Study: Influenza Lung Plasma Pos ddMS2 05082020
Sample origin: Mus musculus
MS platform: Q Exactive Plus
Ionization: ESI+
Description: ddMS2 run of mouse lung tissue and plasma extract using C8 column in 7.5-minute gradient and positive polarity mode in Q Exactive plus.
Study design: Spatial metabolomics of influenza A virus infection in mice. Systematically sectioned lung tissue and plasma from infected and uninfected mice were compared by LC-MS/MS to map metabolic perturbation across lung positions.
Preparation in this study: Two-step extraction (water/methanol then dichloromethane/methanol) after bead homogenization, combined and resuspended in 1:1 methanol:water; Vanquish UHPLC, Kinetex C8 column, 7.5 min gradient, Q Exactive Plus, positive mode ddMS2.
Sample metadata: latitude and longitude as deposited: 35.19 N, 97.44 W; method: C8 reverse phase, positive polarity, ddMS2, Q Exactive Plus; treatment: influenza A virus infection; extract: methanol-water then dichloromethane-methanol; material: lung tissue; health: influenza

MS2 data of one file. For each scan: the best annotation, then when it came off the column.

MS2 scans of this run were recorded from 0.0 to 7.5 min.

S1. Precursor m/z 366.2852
349.2578	19
343.1328	6
325.1226	9
299.1412	4
215.1656	5
215.0486	4
204.0869	14
186.0764	18
184.0741	8
175.1329	5
168.0658	10
157.1228	56	C9H17O2+
144.0659	13
138.0556	24
126.0556	10
117.0918	8	C6H13O2+
115.0759	9	C6H11O2+
109.1017	4	C8H13+
101.0970	6	C6H13O+
99.0811	19	C6H11O+
98.0608	4
97.0292	4	C5H5O2+
96.0452	7
95.0862	5	C7H11+
91.0551	4	C7H7+
84.0451	7
81.0707	14	C6H9+
79.0552	7	C6H7+
72.0817	5
71.0863	5	C5H11+
69.0708	7	C5H9+
67.0551	5	C5H7+
60.0453	5
59.0501	34	C3H7O+
57.0708	7	C4H9+
57.0344	100	C3H5O+
Annotation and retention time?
The ion is C18H40NO6+. Estimated probability 0.97. Eluted at 2.8 min.

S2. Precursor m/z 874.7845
815.5154	2
689.6409	2
689.4874	1
622.4066	1
603.5343	2
601.5204	21	C39H69O4+
577.5195	22
575.5053	27	C37H67O4+
341.3074	2
263.2380	2
185.0778	4
184.0741	100	C9H12O4+•
135.1172	3
125.0004	19
123.1175	2
121.1018	5	C9H13+
119.0860	1
109.1018	8	C8H13+
107.0861	5	C8H11+
105.0706	3
104.1080	2
98.9849	4
97.1019	4	C7H13+
95.0863	23	C7H11+
93.0706	6	C7H9+
91.0549	4	C7H7+
86.0972	34	C5H12N+
85.1019	4	C6H13+
83.0863	9	C6H11+
81.0707	20	C6H9+
79.0550	8	C6H7+
71.0862	7	C5H11+
71.0829	1
71.0738	3
69.0707	11	C5H9+
67.0551	21	C5H7+
Annotation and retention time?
The ion is best explained as C55H104NO6+. Eluted at 3.6 min.

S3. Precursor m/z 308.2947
308.2959	100	C20H38NO+ precursor
291.2688	79
273.2579	33
189.1644	7
177.1639	6	C13H21+
175.1482	7
161.1327	12	C12H17+
156.1390	7	C9H18NO+
151.1489	9	C11H19+
147.1176	14	C11H15+
137.1331	8	C10H17+
135.1175	13	C10H15+
133.1014	14	C10H13+
128.1075	10	C7H14NO+
123.1178	19	C9H15+
121.1016	19	C9H13+
119.0861	12	C9H11+
114.0923	11	C6H12NO+
111.1175	9	C8H15+
109.1018	37	C8H13+
107.0865	19	C8H11+
105.0705	15	C8H9+
100.0764	11	C5H10NO+
97.1019	37	C7H13+
97.0656	11	C6H9O+
95.0863	99	C7H11+
93.0705	20	C7H9+
91.0549	12	C7H7+
83.0863	49	C6H11+
81.0707	85	C6H9+
79.0552	14	C6H7+
71.0864	11	C5H11+
69.0708	77	C5H9+
67.0551	58	C5H7+
57.0708	21	C4H9+
55.0551	59	C4H7+
Annotation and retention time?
The ion is C20H38NO+. Estimated probability 1.00. Eluted at 3.3 min.

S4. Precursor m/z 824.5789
824.5798	4	C44H84NNaO9P+ precursor
185.0776	1
184.0739	100
125.0004	22
104.1076	3
98.9848	4
86.0972	34	C5H12N+
71.0738	4
60.0817	6	C3H10N+
Which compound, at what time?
The ion is C44H84NNaO9P+. Another ion of the same compound would help confirm this. Estimated probability 0.91. Eluted at 3.6 min.

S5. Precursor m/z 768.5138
768.5104	10
709.4413	35
627.5364	17	C39H72NaO4+
585.4508	35
341.3058	7	C21H41O3+
261.1840	2
185.0770	2
184.0740	100
146.9822	15	C2H5NaO4P+
133.1018	2
125.0004	22
121.1019	3
119.0860	3
109.1018	4
107.0862	3
105.0705	3
104.1077	3
98.9849	4
97.1018	2
95.0863	11	C7H11+
93.0706	7	C7H9+
91.0549	7	C7H7+
86.0972	75	C5H12N+
85.1019	4
83.0864	5	C6H11+
81.0708	10	C6H9+
79.0551	8	C6H7+
71.0864	7	C5H11+
71.0739	10
69.0707	6	C5H9+
67.0551	10	C5H7+
60.0817	6	C3H10N+
57.0708	12	C4H9+
57.0345	2
56.0504	2
55.0552	7	C4H7+
Which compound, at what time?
The ion is C40H76NNaO9P+. Another ion of the same compound would help confirm this. Estimated probability 0.91. Eluted at 3.5 min.

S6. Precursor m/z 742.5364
683.4626	3
601.5203	25	C37H70NaO4+
559.4717	3
184.0740	100
146.9822	8	C2H5NaO4P+
135.1174	1
125.0004	21
123.1173	1
121.1019	2
109.1016	3
107.0862	2
105.0705	1
104.1076	2
98.9849	3
97.1020	2
95.0862	9	C7H11+
93.0707	4
91.0548	2
86.0972	39	C5H12N+
85.1020	2
83.0862	3
81.0707	10	C6H9+
79.0550	3
71.0864	4
71.0738	4
69.0707	5	C5H9+
67.0551	10	C5H7+
60.0817	6	C3H10N+
57.0708	5	C4H9+
56.0504	1
55.0552	4
Identity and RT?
The ion is C39H78NNaO8P+. Another ion of the same compound would help confirm this. Estimated probability 0.98. Eluted at 4.0 min.

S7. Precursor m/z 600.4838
600.4857	100	C34H66NO7+ precursor
298.3111	92	C19H40NO+
171.0145	6
153.0041	1
102.0920	23	C5H12NO+
88.0764	45	C4H10NO+
85.1020	3
81.0707	1
71.0864	6	C5H11+
70.0660	24	C4H8N+
69.0707	1
67.0551	1
58.0660	2
57.0708	14	C4H9+
55.0551	1
Which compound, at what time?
Level 4: C34H66NO7+. Eluted at 3.6 min.

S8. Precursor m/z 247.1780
247.1787	100	C13H24N2NaO+ precursor
187.1110	1	C11H16NaO+ loss of C2H8N2
178.1099	1
159.0804	2
154.1378	1
148.0875	1
124.0874	19
121.0290	11
117.0700	2	C9H9+
105.0706	2	C8H9+
93.0705	2	C7H9+
79.0550	2	C6H7+
62.9461	1
55.0551	1	C4H7+
What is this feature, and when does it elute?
Best structure, with high confidence: Dicyclohexylurea, O=C(NC1CCCCC1)NC1CCCCC1 (C13H24N2O, [M+Na]+). Another ion of the same compound would help confirm this. Estimated probability 0.93. Eluted at 2.8 min.

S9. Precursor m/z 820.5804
820.5840	2	C47H83NO8P+ precursor
185.0770	2
184.0740	100	C5H15NO4P+
125.0004	22	C2H6O4P+
104.1074	2
98.9849	3
86.0972	32	C5H12N+
71.0738	3
60.0817	5	C3H10N+
Identity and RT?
Ion C47H83NO8P+, likely [M+H]+ of C47H82NO8P; structure open. Estimated probability 0.98. Eluted at 3.9 min.

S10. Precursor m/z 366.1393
366.1402	27	C14H24NO10+ precursor
264.2703	10
204.0873	87	C8H14NO5+
186.0768	100	C8H12NO4+
184.0745	13	C9H12O4+•
168.0660	22	C8H10NO3+
144.0661	86	C6H10NO3+
138.0555	91	C7H8NO2+
127.0395	10	C6H7O3+
126.0555	74	C6H8NO2+
109.0291	9	C6H5O2+
108.0452	6	C6H6NO+
107.0867	3
99.0448	6	C5H7O2+
98.0608	28	C5H8NO+
97.0292	19	C5H5O2+
96.0451	28	C5H6NO+
95.0865	3
91.0398	12	C3H7O3+
86.0973	6	C5H12N+
85.0292	14	C4H5O2+
84.0452	36	C4H6NO+
82.0659	3
81.0708	3
81.0344	6	C5H5O+
80.0505	7	C5H6N+
73.0293	8	C3H5O2+
72.0453	5	C3H6NO+
70.0660	4	C4H8N+
69.0345	5	C4H5O+
68.0504	3
67.0552	4
61.0294	17	C2H5O2+
60.0453	30	C2H6NO+
57.0709	3
55.0552	3
Annotation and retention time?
The ion is C14H24NO10+. Estimated probability 1.00. Eluted at 3.5 min.

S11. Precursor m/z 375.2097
375.2107	100	C21H31N2O2S+ precursor
357.2004	1
347.1606	1
245.1105	1
244.1371	1
226.1263	1
221.1112	45	C12H17N2S+
205.0798	2	C11H13N2S+
164.0532	2	C9H10NS+
155.1068	1
147.0920	2	C9H11N2+
146.0964	1
146.0636	1
130.0325	16	C5H8NOS+
120.0813	1
109.1017	1
102.0379	1
100.0222	1
99.0811	1
98.0607	2
96.0451	1
95.0862	7	C7H11+
93.0705	1
90.0379	9	C3H8NS+
88.0222	1
86.0608	1
81.0705	1
75.0271	1
73.0114	1
71.0863	3	C5H11+
71.0499	1
70.0659	1
67.0551	3	C5H7+
58.0660	2	C3H8N+
57.0344	1
55.0551	1
What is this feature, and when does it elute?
Best formula C21H30N2O2S as [M+H]+; not identified further. Eluted at 2.6 min.

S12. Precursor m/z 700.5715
682.5627	8
520.5105	17	C34H66NO2+
504.5189	2
502.5005	8	C34H64NO+
490.4998	2
282.2798	8	C18H36NO+
264.2692	100	C18H34N+
256.2639	2
252.2693	7	C17H34N+
121.1015	1
109.1017	1
107.0860	1
96.0816	4
95.0862	4
93.0705	3
83.0863	2
82.0659	18	C5H8N+
81.0708	4
79.0550	3
71.0863	2
69.0708	3
67.0551	4
57.0708	3
56.0504	4
55.0552	2
What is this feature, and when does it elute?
Lipid: HexCer 18:1;O2/16:0 (C40H77NO8, [M+H]+). Eluted at 3.7 min.

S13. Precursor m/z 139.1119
139.1123	66	C9H15O+ precursor
134.0976	1
121.1018	8	C9H13+ loss of H2O
121.0406	1
111.0811	1	C7H11O+ loss of C2H4
105.0705	2	C8H9+ loss of CH6O
100.9932	1
97.0655	17	C6H9O+ loss of C3H6
95.0863	16	C7H11+ loss of C2H4O
95.0497	2	C6H7O+ loss of C3H8
93.0706	28	C7H9+ loss of C2H6O
91.0550	5	C7H7+ loss of C2H8O
83.0863	2	C6H11+ loss of C3H4O
83.0499	100	C5H7O+ loss of C4H8
81.0707	8	C6H9+ loss of C3H6O
79.0551	25	C6H7+ loss of C3H8O
71.0863	4
71.0500	5	C4H7O+ loss of C5H8
69.0707	13	C5H9+ loss of C4H6O
69.0343	19	C4H5O+ loss of C5H10
67.0551	13	C5H7+ loss of C4H8O
59.0501	2	C3H7O+ loss of C6H8
57.0708	1	C4H9+ loss of C5H6O
57.0344	10	C3H5O+ loss of C6H10
56.9657	4
55.0552	30	C4H7+ loss of C5H8O
55.0188	4	C3H3O+ loss of C6H12
53.0395	1	C4H5+ loss of C5H10O
Identity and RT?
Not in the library, but it fragments like Perillaldehyde (C=C(C)C1CC=C(C=O)CC1) offset by -12.0000 = -C. So [M+H]+ of C9H14O. The formula is firmer than the structure. Eluted at 2.6 min.

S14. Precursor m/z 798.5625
798.5587	2	C42H82NNaO9P+ precursor
780.5515	1
739.4929	2
639.4997	2
615.4982	2
186.0788	1
185.0775	3
184.0739	100
146.9820	2
131.0863	1
129.0706	1
125.0004	22
119.0861	1
117.0706	1
105.0705	2
104.1076	3
98.9848	4
95.0863	2
93.0707	2
91.0549	3
87.1006	1
86.0972	36	C5H12N+
81.0707	3
79.0550	2
71.0863	2
71.0738	5
69.0707	2
67.0551	4
60.0817	6	C3H10N+
57.0708	2
56.0504	1
What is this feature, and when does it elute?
The ion is C42H82NNaO9P+. Class: Glycerophospholipids. Another ion of the same compound would help confirm this. Estimated probability 0.93. Eluted at 3.4 min.

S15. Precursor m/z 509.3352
303.1164	1
221.1114	7
184.0740	100	C5H15NO4P+
130.0325	2
125.0004	19	C2H6O4P+
104.1077	2
98.9849	3
90.0379	2
88.0402	1
86.0972	27	C5H12N+
71.0738	2
60.0817	6	C3H10N+
What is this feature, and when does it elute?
The ion is C24H50N2O7P+. Estimated probability 0.95. Eluted at 2.8 min.
Possible structures for C24H49N2O7P [M+H]+ (probability): CCCCCCCCCCCCCCCC(=O)NC(COP(=O)([O-])OCC[N+](C)(C)C)C(=O)O (0.14) | none of these (0.86)

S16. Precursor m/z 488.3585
488.3577	9	C26H50NO7+ precursor
471.3331	85	C26H47O7+ loss of NH3
418.2697	4
359.2536	3
359.2075	96	C18H31O7+
321.2421	7
315.1809	7	C16H27O6+
277.2171	27
271.1549	7	C14H23O5+
233.1905	21	C16H25O+
209.1171	11
184.0739	13	C9H12O4+•
177.1271	3
177.1129	16
165.0916	28	C10H13O2+
159.1178	4	C12H15+
150.0683	6
149.0965	3
147.0808	16	C10H11O+
146.9819	3
135.0813	4
133.0864	57
130.0868	3
121.0654	66	C8H9O+
119.0861	8	C9H11+
119.0497	5	C8H7O+
107.0862	4
105.0705	3
93.0704	14	C7H9+
91.0550	7	C7H7+
89.0605	100
87.0448	7	C4H7O2+
86.0971	6
71.0865	5	C5H11+
57.0708	82	C4H9+
53.0396	3
What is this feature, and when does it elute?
The ion is C26H50NO7+. Estimated probability 1.00. Eluted at 3.0 min.

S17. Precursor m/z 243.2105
243.2113	100	C18H27+ precursor
238.2817	3
220.1208	4
202.1096	12
187.1493	10	C14H19+ loss of C4H8
179.0940	3
173.1329	6	C13H17+ loss of C5H10
161.1328	19	C12H17+ loss of C6H10
161.0829	14
159.1173	6	C12H15+ loss of C6H12
149.1330	10	C11H17+ loss of C7H10
147.1172	27	C11H15+ loss of C7H12
145.1017	7	C11H13+ loss of C7H14
135.1174	25	C10H15+
133.1017	14	C10H13+
131.0864	6	C10H11+
123.1175	3	C9H15+
121.1017	9	C9H13+
120.0558	3
119.0859	11	C9H11+
109.1019	16	C8H13+
107.0860	13	C8H11+
105.0706	14	C8H9+
95.0863	22	C7H11+
93.0706	17	C7H9+
91.0549	10	C7H7+
81.0707	22	C6H9+
79.0551	9	C6H7+
69.0706	3	C5H9+
67.0551	15	C5H7+
62.8915	2
Which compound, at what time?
The ion is C18H27+. Estimated probability 1.00. Eluted at 3.9 min.

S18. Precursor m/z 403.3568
385.3477	100	C27H45O+ loss of H2O
367.3367	72	C27H43+ loss of 2 H2O
255.2120	8
213.1649	14	C16H21+
201.1639	9
199.1488	10	C15H19+
187.1492	11	C14H19+
184.0742	8
173.1335	13	C13H17+
161.1331	11	C12H17+
159.1173	47	C12H15+
157.1020	7	C12H13+
147.1173	16	C11H15+
145.1017	21	C11H13+
135.1174	13	C10H15+
133.1014	22	C10H13+
131.0860	16	C10H11+
123.1177	8	C9H15+
121.1020	11	C9H13+
119.0861	19	C9H11+
117.0707	8	C9H9+
109.1019	21	C8H13+
107.0862	19	C8H11+
105.0706	36	C8H9+
97.1018	10	C7H13+
95.0863	42	C7H11+
93.0707	20	C7H9+
91.0550	10	C7H7+
83.0864	21	C6H11+
81.0707	37	C6H9+
79.0551	10	C6H7+
71.0864	11	C5H11+
69.0708	22	C5H9+
67.0551	17	C5H7+
57.0708	15	C4H9+
55.0552	11	C4H7+
Annotation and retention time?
Ion C27H47O2+, likely [M+H]+ of C27H46O2; structure open. Estimated probability 0.82. Eluted at 3.5 min.
Possible structures for C27H46O2 [M+H]+ (probability): CC(C)CCCC(C)C1CCC2C3CC4OC45CC(O)CCC5(C)C3CCC12C (0.24) | 4beta-hydroxy-cholesterol (LMST01010014), CC(C)CCCC(C)C1CCC2C3CC=C4C(O)C(O)CCC4(C)C3CCC12C (0.12) | 5Alpha-Cholestan-3Beta-Ol-6-One, CC(C)CCCC(C)C1CCC2C3CC(=O)C4CC(O)CCC4(C)C3CCC12C (0.07) | CC(C)CCCC(C)C1CC(O)C2C3=C(CCC12C)C1(C)CCC(O)CC1CC3 (0.05) | CC(C)CCCC(C)C1CCC2C3CC(=O)C4CCC(O)CC4(C)C3CCC12C (0.03) | none of these (0.49)
